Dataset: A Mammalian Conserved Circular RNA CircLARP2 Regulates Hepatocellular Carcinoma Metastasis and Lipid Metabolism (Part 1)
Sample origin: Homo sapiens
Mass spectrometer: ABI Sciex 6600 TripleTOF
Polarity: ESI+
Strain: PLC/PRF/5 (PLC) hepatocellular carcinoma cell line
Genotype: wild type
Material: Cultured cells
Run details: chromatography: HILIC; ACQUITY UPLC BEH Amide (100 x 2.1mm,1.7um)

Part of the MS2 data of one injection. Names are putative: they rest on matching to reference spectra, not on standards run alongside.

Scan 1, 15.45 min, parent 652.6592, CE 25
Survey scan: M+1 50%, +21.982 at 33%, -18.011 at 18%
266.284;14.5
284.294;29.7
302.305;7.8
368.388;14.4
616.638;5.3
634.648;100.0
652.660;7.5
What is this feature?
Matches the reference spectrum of Cer 42:0;O2: C42H85NO3, ion [M+H]+. Compound class: ceramide.
Peak assignments: m/z 652.660 precursor; m/z 634.648 C42H84NO2+ (loss of H2O); m/z 616.638 C42H82NO+ (loss of 2 H2O); m/z 368.388 C24H50NO+; m/z 302.305 C18H40NO2+; m/z 284.294 C18H38NO+; m/z 266.284 C18H36N+

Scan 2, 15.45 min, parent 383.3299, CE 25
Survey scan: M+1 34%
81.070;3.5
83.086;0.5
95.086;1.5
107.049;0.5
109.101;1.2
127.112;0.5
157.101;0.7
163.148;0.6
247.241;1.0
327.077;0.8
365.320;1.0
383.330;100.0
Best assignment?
The ion is C27H43O+. Class: Steroids and steroid derivatives. Confidence 1.00.
Peak assignments: m/z 383.330 precursor; m/z 365.320 C27H41+ (loss of H2O); m/z 247.241 C18H31+; m/z 163.148 C12H19+; m/z 157.101 C12H13+; m/z 127.112 C8H15O+; m/z 109.101 C8H13+; m/z 107.049 C7H7O+; m/z 95.086 C7H11+; m/z 83.086 C6H11+; m/z 81.070 C6H9+

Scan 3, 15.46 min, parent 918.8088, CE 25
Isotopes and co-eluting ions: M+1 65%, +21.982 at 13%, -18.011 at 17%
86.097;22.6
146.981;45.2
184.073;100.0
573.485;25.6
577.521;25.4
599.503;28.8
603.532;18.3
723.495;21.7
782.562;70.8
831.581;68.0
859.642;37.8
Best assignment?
No annotation.

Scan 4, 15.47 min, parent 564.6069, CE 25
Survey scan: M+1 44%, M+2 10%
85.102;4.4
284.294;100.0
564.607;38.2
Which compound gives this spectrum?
Best ion formula, uncertain: C38H78NO+. Confidence 0.59.
Chance of each structure for C38H77NO [M+H]+: CCCCCCCCCCCCCCCCCCCCNC(=O)CCCCCCCCCCCCCCCCC (in silico), p=0.10; other, p=0.90
Peak assignments: m/z 564.607 precursor; m/z 284.294 C18H38NO+; m/z 85.102 C6H13+

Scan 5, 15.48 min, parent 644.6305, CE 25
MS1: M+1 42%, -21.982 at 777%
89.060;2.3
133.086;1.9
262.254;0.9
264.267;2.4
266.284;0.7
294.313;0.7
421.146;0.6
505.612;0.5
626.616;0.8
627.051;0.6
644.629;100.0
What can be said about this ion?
Ion C41H83NNaO2+, likely [M+Na]+ of C41H83NO2; structure open. Class: Fatty Acyls. Another ion of the same compound would help confirm this. Confidence 0.92.
Peak assignments: m/z 644.629 precursor; m/z 266.284 C18H36N+; m/z 264.267 C16H35NNa+

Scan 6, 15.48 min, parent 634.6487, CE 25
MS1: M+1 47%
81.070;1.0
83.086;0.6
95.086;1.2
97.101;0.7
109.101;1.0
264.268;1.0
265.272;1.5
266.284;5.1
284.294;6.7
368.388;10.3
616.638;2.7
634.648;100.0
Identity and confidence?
[M+H-H2O]+ of Cer 42:0;O2, C42H85NO3. Confidence 0.91.
Peak assignments: m/z 634.648 precursor; m/z 616.638 C42H82NO+ (loss of H2O); m/z 368.388 C24H50NO+; m/z 284.294 C18H38NO+; m/z 266.284 C18H36N+; m/z 264.268 C18H34N+; m/z 109.101 C8H13+; m/z 97.101 C7H13+; m/z 95.086 C7H11+; m/z 83.086 C6H11+; m/z 81.070 C6H9+

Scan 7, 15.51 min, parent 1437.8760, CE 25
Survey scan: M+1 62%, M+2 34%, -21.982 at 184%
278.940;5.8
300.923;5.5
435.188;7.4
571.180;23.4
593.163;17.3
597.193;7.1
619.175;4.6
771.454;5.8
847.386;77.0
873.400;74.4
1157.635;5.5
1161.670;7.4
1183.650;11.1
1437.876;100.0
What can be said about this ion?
No annotation.

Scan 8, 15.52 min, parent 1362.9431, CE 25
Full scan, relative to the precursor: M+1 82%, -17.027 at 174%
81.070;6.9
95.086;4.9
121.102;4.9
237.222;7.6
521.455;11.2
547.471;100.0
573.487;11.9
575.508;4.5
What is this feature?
No confident match or formula.

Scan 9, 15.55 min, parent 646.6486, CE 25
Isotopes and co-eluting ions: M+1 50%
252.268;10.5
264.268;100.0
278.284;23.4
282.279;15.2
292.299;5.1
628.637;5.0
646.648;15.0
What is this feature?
The ion is C43H84NO2+. Class: Sphingolipids. Confidence 0.99.
Peak assignments: m/z 646.648 precursor; m/z 282.279 C18H36NO+; m/z 278.284 C19H36N+; m/z 264.268 C18H34N+; m/z 252.268 C17H34N+

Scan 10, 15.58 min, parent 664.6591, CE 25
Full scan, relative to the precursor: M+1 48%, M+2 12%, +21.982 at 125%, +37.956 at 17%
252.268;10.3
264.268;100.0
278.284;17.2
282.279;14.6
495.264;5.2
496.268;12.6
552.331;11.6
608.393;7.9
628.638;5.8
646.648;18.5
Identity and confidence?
[M+H]+ of Cer 18:1;O2/25:0, C43H85NO3 (rule-based lipid annotation). Double-bond positions are not determined.
Peak assignments: m/z 646.648 C43H84NO2+ (loss of H2O); m/z 628.638 C43H82NO+ (loss of 2 H2O); m/z 282.279 C18H36NO+; m/z 278.284 C19H36N+; m/z 264.268 C18H34N+; m/z 252.268 C17H34N+

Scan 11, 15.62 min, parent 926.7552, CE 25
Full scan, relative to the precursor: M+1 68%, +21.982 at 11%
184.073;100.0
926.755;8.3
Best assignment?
[M+H]+ of PC 46:2, C54H104NO8P. Confidence 1.00.
Peak assignments: m/z 926.755 precursor; m/z 184.073 C5H15NO4P+

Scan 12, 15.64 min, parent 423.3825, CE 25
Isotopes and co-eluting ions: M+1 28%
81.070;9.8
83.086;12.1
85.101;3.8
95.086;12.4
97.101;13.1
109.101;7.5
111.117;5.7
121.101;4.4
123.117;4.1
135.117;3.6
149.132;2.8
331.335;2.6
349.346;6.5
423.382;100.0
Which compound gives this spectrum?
The ion is C27H51O3+. Class: Glycerolipids. Confidence 1.00.
Peak assignments: m/z 423.382 precursor; m/z 349.346 C24H45O+ (loss of C3H6O2); m/z 331.335 C24H43+ (loss of C3H8O3); m/z 149.132 C11H17+; m/z 135.117 C10H15+; m/z 123.117 C9H15+; m/z 121.101 C9H13+; m/z 111.117 C8H15+; m/z 109.101 C8H13+; m/z 97.101 C7H13+; m/z 95.086 C7H11+; m/z 85.101 C6H13+; m/z 83.086 C6H11+; m/z 81.070 C6H9+
